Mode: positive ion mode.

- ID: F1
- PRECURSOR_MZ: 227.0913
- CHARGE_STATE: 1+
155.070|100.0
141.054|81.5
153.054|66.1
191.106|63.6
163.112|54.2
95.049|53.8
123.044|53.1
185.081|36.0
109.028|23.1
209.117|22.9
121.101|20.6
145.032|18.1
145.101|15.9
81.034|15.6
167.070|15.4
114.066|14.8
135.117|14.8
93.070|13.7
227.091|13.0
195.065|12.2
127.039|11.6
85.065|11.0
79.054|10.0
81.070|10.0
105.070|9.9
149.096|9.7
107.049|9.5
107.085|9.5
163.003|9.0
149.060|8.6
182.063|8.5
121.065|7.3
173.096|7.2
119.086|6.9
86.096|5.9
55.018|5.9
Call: Fragments: 155.070 C8H11O3+, 141.054 C7H9O3+. Composition C11H15O5+; not identified further. Retention time: 2.8 min.

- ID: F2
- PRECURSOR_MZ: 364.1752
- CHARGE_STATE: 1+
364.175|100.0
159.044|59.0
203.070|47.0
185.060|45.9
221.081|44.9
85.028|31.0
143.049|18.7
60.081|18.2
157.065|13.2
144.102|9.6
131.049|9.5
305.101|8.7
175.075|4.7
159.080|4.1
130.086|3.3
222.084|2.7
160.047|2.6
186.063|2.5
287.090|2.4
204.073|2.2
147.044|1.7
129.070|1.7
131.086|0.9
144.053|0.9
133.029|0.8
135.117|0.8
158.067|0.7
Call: Fragments: 203.070 C12H11O3+, 159.044 C10H7O2+. Likely formula C19H25NO6 ([M+H]+, ion C19H26NO6+). Retention time: 2.8 min.

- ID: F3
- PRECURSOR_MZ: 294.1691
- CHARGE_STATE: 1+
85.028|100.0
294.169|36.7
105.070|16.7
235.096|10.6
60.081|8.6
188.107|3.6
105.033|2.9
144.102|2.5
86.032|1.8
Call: Assigned ions: 235.096 C13H15O4+, 105.070 C8H9+, 85.028 C4H5O2+. Composition C16H24NO4+; not identified further. Class: Fatty Acyls. Retention time: 2.8 min.

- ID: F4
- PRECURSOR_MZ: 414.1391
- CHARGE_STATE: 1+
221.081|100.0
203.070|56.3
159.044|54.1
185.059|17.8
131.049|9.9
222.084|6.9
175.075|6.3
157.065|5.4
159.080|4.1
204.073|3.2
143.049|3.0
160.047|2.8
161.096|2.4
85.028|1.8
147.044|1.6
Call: Likely formula C18H20O10 ([M+NH4]+, ion C18H24NO10+). Retention time: 2.8 min.
Ranked candidates for C18H20O10 [M+NH4]+: O=C(CCCC1OC(=O)c2ccccc21)OC1OC(C(=O)O)C(O)C(O)C1O, p=0.44; something else, p=0.56

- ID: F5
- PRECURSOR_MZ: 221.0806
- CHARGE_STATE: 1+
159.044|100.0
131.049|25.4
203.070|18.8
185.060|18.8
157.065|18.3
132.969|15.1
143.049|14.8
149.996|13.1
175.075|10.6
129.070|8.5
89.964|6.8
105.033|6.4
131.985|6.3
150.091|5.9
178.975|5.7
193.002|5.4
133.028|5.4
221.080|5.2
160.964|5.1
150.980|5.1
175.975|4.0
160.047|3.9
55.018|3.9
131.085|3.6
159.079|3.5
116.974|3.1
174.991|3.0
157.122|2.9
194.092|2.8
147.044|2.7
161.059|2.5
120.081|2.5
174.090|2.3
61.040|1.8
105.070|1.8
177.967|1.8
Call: Fragments: 203.070 C12H11O3+, 159.044 C10H7O2+, 131.049 C9H7O+. Composition C12H13O4+; not identified further. Retention time: 2.8 min.

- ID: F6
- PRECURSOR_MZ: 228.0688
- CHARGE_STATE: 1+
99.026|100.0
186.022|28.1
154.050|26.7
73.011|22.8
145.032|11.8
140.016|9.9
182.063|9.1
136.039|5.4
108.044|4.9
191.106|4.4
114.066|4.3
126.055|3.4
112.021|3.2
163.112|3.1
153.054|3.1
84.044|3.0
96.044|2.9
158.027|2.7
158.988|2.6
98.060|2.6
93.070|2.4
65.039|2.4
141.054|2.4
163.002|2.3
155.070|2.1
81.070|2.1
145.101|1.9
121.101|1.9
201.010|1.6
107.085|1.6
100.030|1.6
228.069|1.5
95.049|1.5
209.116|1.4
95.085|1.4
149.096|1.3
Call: Composition C10H14NO3S+; not identified further. Class: Carboxylic acids and derivatives. Retention time: 2.8 min.

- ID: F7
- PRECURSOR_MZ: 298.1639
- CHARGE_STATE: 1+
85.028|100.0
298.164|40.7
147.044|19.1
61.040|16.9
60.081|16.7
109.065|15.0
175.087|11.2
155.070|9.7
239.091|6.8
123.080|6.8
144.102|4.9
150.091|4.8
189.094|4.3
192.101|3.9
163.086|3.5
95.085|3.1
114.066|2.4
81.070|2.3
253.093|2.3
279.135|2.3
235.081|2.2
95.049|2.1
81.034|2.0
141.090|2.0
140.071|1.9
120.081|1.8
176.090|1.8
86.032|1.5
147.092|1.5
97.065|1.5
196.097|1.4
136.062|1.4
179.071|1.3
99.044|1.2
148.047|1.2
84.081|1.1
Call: Composition C15H24NO5+; not identified further. This ion alone may not settle the call. Retention time: 2.8 min.

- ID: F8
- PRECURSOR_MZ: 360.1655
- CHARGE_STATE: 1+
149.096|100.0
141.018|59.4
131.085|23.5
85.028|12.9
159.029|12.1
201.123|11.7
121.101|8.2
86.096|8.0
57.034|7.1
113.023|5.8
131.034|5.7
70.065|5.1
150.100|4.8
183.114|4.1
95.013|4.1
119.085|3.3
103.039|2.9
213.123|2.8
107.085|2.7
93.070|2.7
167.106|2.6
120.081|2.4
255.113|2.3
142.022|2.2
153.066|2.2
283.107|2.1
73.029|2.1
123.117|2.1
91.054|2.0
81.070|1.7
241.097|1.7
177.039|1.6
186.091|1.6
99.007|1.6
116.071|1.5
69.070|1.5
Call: Fragment formulas: 149.096 C10H13O+, 141.018 C6H5O4+, 131.085 C10H11+. Likely formula C16H22O8 ([M+NH4]+, ion C16H26NO8+). Class: Organooxygen compounds. Retention time: 2.8 min.

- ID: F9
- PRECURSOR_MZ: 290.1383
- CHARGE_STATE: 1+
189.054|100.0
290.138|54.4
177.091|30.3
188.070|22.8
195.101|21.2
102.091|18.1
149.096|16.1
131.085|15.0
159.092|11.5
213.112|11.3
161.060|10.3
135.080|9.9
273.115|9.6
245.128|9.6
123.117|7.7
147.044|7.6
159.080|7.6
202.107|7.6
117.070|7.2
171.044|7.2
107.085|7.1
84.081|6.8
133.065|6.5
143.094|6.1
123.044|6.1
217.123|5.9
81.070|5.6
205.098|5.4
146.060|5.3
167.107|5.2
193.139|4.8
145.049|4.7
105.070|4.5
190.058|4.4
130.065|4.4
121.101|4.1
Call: Peaks explained: 189.054 C11H9O3+, 188.070 C11H10NO2+, 177.091 C11H13O2+. Composition C16H20NO4+; not identified further. Retention time: 2.9 min.

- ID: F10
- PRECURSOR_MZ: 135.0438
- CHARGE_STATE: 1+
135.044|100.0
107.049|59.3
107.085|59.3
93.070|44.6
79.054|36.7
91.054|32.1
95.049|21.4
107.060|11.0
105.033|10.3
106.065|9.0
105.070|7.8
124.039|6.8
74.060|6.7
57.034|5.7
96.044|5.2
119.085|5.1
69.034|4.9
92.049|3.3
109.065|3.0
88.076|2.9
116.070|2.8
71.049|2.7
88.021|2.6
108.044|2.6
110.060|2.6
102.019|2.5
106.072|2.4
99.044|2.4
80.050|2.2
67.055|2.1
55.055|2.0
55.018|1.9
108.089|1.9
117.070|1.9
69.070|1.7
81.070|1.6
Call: Fragments: 107.049 C7H7O+, 105.033 C7H5O+, 91.054 C7H7+, 79.054 C6H7+, 69.034 C4H5O+. Composition C8H7O2+; not identified further. Retention time: 2.9 min.

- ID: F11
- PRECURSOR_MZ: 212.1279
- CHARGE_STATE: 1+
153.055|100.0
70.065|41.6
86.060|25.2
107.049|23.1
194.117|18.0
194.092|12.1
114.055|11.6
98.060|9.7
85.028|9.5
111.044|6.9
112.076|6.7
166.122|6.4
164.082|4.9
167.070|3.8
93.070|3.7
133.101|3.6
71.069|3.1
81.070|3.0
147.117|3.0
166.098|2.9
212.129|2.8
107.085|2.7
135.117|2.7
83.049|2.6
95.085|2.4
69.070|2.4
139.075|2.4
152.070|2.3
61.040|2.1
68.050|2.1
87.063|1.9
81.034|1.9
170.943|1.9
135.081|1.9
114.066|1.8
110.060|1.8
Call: Fragment formulas: 153.055 C8H9O3+, 107.049 C7H7O+, 86.060 C4H8NO+, 70.065 C4H8N+. Composition C11H18NO3+; not identified further. Retention time: 2.9 min.

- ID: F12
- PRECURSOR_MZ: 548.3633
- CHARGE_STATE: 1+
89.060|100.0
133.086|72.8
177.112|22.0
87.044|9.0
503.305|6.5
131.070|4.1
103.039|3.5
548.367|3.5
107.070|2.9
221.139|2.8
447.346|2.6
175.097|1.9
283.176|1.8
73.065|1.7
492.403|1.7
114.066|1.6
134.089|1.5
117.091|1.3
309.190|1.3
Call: Fragment formulas: 177.112 C8H17O4+, 133.086 C6H13O3+, 89.060 C4H9O2+. Likely formula C24H50O12 ([M+NH4]+, ion C24H54NO12+). Class: Organooxygen compounds. Retention time: 2.9 min.
Ranked candidates for C24H50O12 [M+NH4]+: CCOCCOCCOCCOCCOCCOCCOCCOCCOCCOCCOCCO (in silico), p=0.13; something else, p=0.87

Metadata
Sample origin: Homo sapiens
MS platform: Q Exactive
Preparation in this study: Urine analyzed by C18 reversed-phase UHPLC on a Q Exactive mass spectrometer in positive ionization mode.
Clinical group: type 1 diabetes
Method: C18 RP-UHPLC positive mode, Q Exactive
Material: urine
Title: SEED Grants - - Urine
